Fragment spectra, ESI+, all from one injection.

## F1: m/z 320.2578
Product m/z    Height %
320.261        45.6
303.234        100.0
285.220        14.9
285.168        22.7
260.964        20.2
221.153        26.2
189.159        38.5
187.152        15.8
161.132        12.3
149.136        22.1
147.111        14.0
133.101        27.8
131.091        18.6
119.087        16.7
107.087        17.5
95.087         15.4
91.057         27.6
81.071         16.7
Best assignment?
Composition C20H34NO2+; not identified further. Confidence 0.99. Retention 1.8 min.
Peaks:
  81.071 C6H9+
  95.087 C7H11+
  119.087 C9H11+
  133.101 C10H13+
  161.132 C12H17+
  221.153 C14H21O2+ loss of C6H13N
  285.220 C20H29O+ loss of H2O + NH3
  303.234 C20H31O2+ loss of NH3
  320.261 precursor

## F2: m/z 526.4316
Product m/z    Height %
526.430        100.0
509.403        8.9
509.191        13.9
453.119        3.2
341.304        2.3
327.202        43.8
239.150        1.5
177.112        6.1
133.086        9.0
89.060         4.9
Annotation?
C27H60NO8+; most likely C27H56O8 as [M+NH4]+. No structure assigned. Class: Organooxygen compounds. Confidence 0.92. Retention 1.9 min.
Peaks:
  327.202 C14H31O8+
  509.403 C27H57O8+ loss of NH3
  526.430 precursor

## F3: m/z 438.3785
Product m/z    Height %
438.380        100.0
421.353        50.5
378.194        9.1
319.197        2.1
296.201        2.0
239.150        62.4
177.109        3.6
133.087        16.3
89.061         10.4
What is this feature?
C23H52NO6+; most likely C23H48O6 as [M+NH4]+. No structure assigned. Class: Organooxygen compounds. Confidence 0.97. Retention 2.1 min.
Peaks:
  239.150 C10H23O6+
  421.353 C23H49O6+ loss of NH3
  438.380 precursor
Structure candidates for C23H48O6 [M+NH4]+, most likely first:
  2-[2-[2-[2-(2-tridecoxyethoxy)ethoxy]ethoxy]ethoxy]ethanol, CCCCCCCCCCCCCOCCOCCOCCOCCOCCO, p=0.20
  CCCCCCCCCCCC(C)OCCOCCOCCOCCOCCO (in silico), p=0.08
  CC(C)CC(C)CCCC(C)CCOCCOCCOCCOCCOCCO, p=0.03
  other, p=0.69

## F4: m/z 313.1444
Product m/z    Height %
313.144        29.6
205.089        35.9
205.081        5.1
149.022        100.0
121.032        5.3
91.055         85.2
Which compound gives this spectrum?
Benzyl butyl phthalate, CCCCOC(=O)c1ccccc1C(=O)OCc1ccccc1 or a close isomer (C19H20O4, [M+H]+). Class: Benzene and substituted derivatives. Confidence 0.93. Retention 2.8 min.
Peaks:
  91.055 C7H7+
  149.022 C8H5O3+
  313.144 precursor
Structure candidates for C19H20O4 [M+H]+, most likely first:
  Benzyl butyl phthalate, CCCCOC(=O)c1ccccc1C(=O)OCc1ccccc1, p=0.39
  1-O-benzyl 2-O-(2-methylpropyl) benzene-1,2-dicarboxylate, CC(C)COC(=O)c1ccccc1C(=O)OCc1ccccc1, p=0.06
  Neopentyl glycol dibenzoate, CC(C)(COC(=O)c1ccccc1)COC(=O)c1ccccc1, p=0.03
  other, p=0.52

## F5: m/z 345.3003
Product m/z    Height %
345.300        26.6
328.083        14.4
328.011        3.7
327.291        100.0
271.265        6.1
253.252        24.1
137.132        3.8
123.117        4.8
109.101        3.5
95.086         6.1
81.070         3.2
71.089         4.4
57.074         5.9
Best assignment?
Composition C20H41O4+; not identified further. Class: Glycerolipids. Confidence 1.00. Retention 3.1 min.
Peaks:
  95.086 C7H11+
  123.117 C9H15+
  253.252 C17H33O+ loss of C3H8O3
  271.265 C17H35O2+ loss of C3H6O2
  327.291 C20H39O3+ loss of H2O
  345.300 precursor

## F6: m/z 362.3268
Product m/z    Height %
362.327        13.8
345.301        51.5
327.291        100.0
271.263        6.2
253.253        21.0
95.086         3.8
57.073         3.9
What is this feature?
Composition C20H44NO4+; not identified further. Class: Glycerolipids. Confidence 1.00. Retention 3.1 min.
Peaks:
  253.253 C17H33O+
  271.263 C17H35O2+ loss of C3H9NO2
  327.291 C20H39O3+ loss of H2O + NH3
  345.301 C20H41O4+ loss of NH3
  362.327 precursor

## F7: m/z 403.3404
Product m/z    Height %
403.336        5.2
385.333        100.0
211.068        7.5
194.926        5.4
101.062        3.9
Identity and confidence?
C23H47O5+; most likely C23H46O5 as [M+H]+. No structure assigned. Class: Fatty Acyls. Confidence 0.96. Retention 3.4 min.
Peaks:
  385.333 C23H45O4+ loss of H2O
Structure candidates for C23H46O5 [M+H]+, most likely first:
  [3-hydroxy-2,2-bis(hydroxymethyl)propyl] octadecanoate, CCCCCCCCCCCCCCCCCC(=O)OCC(CO)(CO)CO, p=0.16
  CC(CCC(C(=O)OCC(CO)(CO)CO)C(C)CC(C)(C)C)CC(C)(C)C, p=0.04
  other, p=0.80

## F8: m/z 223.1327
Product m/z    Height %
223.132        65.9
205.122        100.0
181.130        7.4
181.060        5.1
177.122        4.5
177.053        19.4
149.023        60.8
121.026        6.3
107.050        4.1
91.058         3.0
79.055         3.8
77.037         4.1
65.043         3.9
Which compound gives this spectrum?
C13H19O3+; most likely C13H18O3 as [M+H]+. No structure assigned. Confidence 0.93. Retention 3.7 min.
Peaks:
  205.122 C13H17O2+ loss of H2O
  223.132 precursor
Structure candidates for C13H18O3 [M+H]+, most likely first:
  1-Hydroxyibuprofen, CC(C(=O)O)c1ccc(C(O)C(C)C)cc1, p=0.08
  2-hydroxy-3,5-di(propan-2-yl)benzoic acid, CC(C)c1cc(C(=O)O)c(O)c(C(C)C)c1, p=0.05
  other, p=0.87

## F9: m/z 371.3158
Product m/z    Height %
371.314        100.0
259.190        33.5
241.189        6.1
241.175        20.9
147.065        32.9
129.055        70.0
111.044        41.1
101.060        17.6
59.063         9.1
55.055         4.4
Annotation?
Level 2: Di(2-ethylhexyl) adipate | C22H42O4 | [M+H]+ | CCCCC(CC)COC(=O)CCCCC(=O)OCC(CC)CCCC. Class: Lipids and lipid-like molecules > Fatty Acyls. Retention 4.1 min.
Peaks:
  101.060 C5H9O2+
  111.044 C6H7O2+
  129.055 C6H9O3+
  147.065 C6H11O4+
  259.190 C14H27O4+
  371.314 precursor

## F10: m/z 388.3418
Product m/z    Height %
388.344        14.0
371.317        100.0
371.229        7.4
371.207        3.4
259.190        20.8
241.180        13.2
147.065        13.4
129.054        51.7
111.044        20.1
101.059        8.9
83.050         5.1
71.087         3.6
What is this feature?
Composition C22H46NO4+; not identified further. Class: Fatty Acyls. Confidence 1.00. Retention 4.1 min.
Peaks:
  83.050 C5H7O+
  101.059 C5H9O2+
  111.044 C6H7O2+
  129.054 C6H9O3+
  147.065 C6H11O4+
  259.190 C14H27O4+
  371.317 C22H43O4+ loss of NH3
  388.344 precursor

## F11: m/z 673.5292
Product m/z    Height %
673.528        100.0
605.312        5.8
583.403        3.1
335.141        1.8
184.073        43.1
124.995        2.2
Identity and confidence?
Lipid: SM 32:2;O2 (C37H73N2O6P, [M+H]+). Retention 4.4 min.
Peaks:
  184.073 C5H15NO4P+
  673.528 precursor

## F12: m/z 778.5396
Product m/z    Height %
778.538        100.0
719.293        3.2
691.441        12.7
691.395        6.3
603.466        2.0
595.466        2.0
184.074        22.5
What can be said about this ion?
PC 36:6, C44H76NO8P, [M+H]+; phosphatidylcholine by its class-specific fragments. Retention 5.2 min.
Peaks:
  184.074 C5H15NO4P+
  778.538 precursor

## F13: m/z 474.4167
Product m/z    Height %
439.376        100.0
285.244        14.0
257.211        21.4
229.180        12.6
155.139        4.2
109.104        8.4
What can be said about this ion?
[M+NH4]+ of DG 24:0, C27H52O5 (rule-based lipid annotation). Retention 5.3 min.
Peaks:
  229.180 C13H25O3+
  257.211 C15H29O3+
  285.244 C17H33O3+
  439.376 C27H51O4+ loss of H2O + NH3

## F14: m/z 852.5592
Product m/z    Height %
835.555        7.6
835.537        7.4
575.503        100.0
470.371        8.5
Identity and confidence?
Fragments are those of a phosphatidylinositol. Mass fits PI 34:2, C43H79O13P, as [M+NH4]+. Retention 5.3 min.
Peaks:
  575.503 C37H67O4+
  835.537 C43H80O13P+ loss of NH3

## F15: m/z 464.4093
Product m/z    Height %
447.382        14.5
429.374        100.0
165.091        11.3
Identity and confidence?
Composition C29H54NO3+; not identified further. Class: Prenol lipids. Confidence 0.99. Retention 5.4 min.
Peaks:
  165.091 C10H13O2+
  429.374 C29H49O2+ loss of H2O + NH3
  447.382 C29H51O3+ loss of NH3

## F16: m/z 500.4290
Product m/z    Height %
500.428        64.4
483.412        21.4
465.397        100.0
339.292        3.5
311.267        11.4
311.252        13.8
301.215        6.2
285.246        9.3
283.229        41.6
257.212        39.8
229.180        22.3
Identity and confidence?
diacylglycerol; DG 26:1; C29H54O5; [M+NH4]+. Retention 5.4 min.
Peaks:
  229.180 C13H25O3+
  257.212 C15H29O3+
  283.229 C17H31O3+
  465.397 C29H53O4+ loss of H2O + NH3
  500.428 precursor

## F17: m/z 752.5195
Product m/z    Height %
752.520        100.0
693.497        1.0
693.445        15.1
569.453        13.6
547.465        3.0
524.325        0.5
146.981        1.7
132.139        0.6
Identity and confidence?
C40H76NNaO8P+; most likely C40H76NO8P as [M+Na]+. No structure assigned. Class: Glycerophospholipids. Confidence 0.98. Retention 5.4 min.
Peaks:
  132.139 C7H18NO+
  146.981 C2H5NaO4P+
  693.445 C37H67NaO8P+ loss of C3H9N
  752.520 precursor

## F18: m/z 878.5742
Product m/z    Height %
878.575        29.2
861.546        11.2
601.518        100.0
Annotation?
C45H85NO13P+; most likely C45H81O13P as [M+NH4]+. No structure assigned. Class: Glycerophospholipids. Confidence 0.95. Retention 5.5 min.
Peaks:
  601.518 C39H69O4+
  861.546 C45H82O13P+ loss of NH3
  878.575 precursor

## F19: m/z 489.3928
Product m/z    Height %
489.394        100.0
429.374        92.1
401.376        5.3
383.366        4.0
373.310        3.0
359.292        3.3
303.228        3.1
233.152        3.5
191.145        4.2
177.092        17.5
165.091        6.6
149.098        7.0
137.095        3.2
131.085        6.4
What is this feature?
Composition C31H53O4+; not identified further. Confidence 0.98. Retention 5.6 min.
Peaks:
  131.085 C10H11+
  165.091 C10H13O2+
  177.092 C11H13O2+
  383.366 C28H47+
  401.376 C28H49O+ loss of C3H4O3
  429.374 C29H49O2+ loss of C2H4O2
  489.394 precursor

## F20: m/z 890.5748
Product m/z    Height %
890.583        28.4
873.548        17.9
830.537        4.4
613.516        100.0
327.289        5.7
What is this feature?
Fragments are those of a phosphatidylinositol. Mass fits PI 37:4, C46H81O13P, as [M+NH4]+. Retention 5.7 min.
Peaks:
  327.289 C20H39O3+
  613.516 C40H69O4+
  873.548 C46H82O13P+ loss of NH3
  890.583 precursor

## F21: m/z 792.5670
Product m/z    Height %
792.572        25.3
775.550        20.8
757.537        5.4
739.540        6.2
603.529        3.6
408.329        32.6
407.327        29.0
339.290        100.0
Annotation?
Composition C42H83NO10P+; not identified further. Class: Glycerophospholipids. Confidence 0.98. Retention 5.7 min.
Peaks:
  339.290 C21H39O3+
  407.327 C22H48O4P+
  408.329 C28H42NO+
  757.537 C42H78O9P+ loss of H2O + NH3
  775.550 C42H80O10P+ loss of NH3
  792.572 precursor

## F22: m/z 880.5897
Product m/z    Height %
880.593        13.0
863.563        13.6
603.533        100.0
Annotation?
C45H87NO13P+; most likely C45H83O13P as [M+NH4]+. No structure assigned. Class: Glycerophospholipids. Confidence 0.99. Retention 5.9 min.
Peaks:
  603.533 C39H71O4+
  863.563 C45H84O13P+ loss of NH3
  880.593 precursor

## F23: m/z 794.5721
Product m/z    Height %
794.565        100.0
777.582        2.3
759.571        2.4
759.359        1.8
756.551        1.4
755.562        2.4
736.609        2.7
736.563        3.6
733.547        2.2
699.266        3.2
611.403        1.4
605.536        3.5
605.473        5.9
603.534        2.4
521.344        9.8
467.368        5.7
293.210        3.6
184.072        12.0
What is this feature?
Composition C45H81NO8P+; not identified further. Class: Glycerophospholipids. Confidence 0.96. Retention 5.9 min.
Peaks:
  184.072 C5H15NO4P+
  293.210 C18H29O3+
  603.534 C39H71O4+
  605.473 C37H66O4P+
  736.563 C43H79NO6P+ loss of C2H2O2
  755.562 C43H80O8P+ loss of C2HN
  756.551 C42H79NO8P+ loss of C3H2
  794.565 precursor

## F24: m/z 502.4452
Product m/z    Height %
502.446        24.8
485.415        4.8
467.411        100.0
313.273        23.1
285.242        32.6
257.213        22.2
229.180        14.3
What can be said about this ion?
DG 26:0, C29H56O5, [M+NH4]+; diacylglycerol by its class-specific fragments. Retention 6.0 min.
Peaks:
  229.180 C13H25O3+
  257.213 C15H29O3+
  285.242 C17H33O3+
  313.273 C19H37O3+
  467.411 C29H55O4+ loss of H2O + NH3
  502.446 precursor

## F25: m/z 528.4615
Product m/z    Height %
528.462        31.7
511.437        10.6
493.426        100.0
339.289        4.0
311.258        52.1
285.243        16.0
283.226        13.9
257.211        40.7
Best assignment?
[M+NH4]+ of DG 28:1, C31H58O5 (rule-based lipid annotation). Retention 6.1 min.
Peaks:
  257.211 C15H29O3+
  283.226 C17H31O3+
  285.243 C17H33O3+
  311.258 C19H35O3+
  339.289 C21H39O3+
  493.426 C31H57O4+ loss of H2O + NH3
  511.437 C31H59O5+ loss of NH3
  528.462 precursor

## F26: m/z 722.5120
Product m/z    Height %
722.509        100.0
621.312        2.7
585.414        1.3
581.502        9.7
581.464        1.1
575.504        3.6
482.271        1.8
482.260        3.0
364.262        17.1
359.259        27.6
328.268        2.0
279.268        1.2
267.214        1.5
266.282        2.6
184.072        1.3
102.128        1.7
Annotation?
Composition C41H73NO7P+; not identified further. Class: Glycerophospholipids. Confidence 1.00. Retention 6.2 min.
Peaks:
  102.128 C6H16N+
  184.072 C5H15NO4P+
  279.268 C19H35O+
  359.259 C23H35O3+
  575.504 C37H67O4+
  722.509 precursor

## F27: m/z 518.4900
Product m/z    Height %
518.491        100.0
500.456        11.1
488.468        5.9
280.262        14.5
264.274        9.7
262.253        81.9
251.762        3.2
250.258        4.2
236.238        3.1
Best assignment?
C34H64NO2+; most likely C34H65NO3 as [M+H-H2O]+. No structure assigned. Confidence 0.94. Retention 6.3 min.
Peaks:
  262.253 C18H32N+
  280.262 C18H34NO+
  500.456 C34H60O2+•
  518.491 precursor

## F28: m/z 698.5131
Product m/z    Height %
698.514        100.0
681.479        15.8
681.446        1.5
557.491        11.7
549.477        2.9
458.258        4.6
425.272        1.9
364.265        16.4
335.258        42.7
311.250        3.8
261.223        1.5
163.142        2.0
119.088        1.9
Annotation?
C39H73NO7P+; most likely C39H72NO7P as [M+H]+. No structure assigned. Class: Glycerophospholipids. Confidence 0.95. Retention 6.3 min.
Peaks:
  335.258 C21H35O3+
  364.265 C25H34NO+
  557.491 C37H65O3+
  698.514 precursor

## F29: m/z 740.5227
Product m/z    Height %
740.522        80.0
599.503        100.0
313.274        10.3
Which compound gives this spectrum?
Composition C41H75NO8P+; not identified further. Class: Glycerophospholipids. Confidence 1.00. Retention 6.3 min.
Peaks:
  313.274 C19H37O3+
  599.503 C39H67O4+
  740.522 precursor

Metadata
Source: Homo sapiens
This injection: dose: 1 uM; method: positive ion mode; material: white adipose tissue; time: 7 days
Title: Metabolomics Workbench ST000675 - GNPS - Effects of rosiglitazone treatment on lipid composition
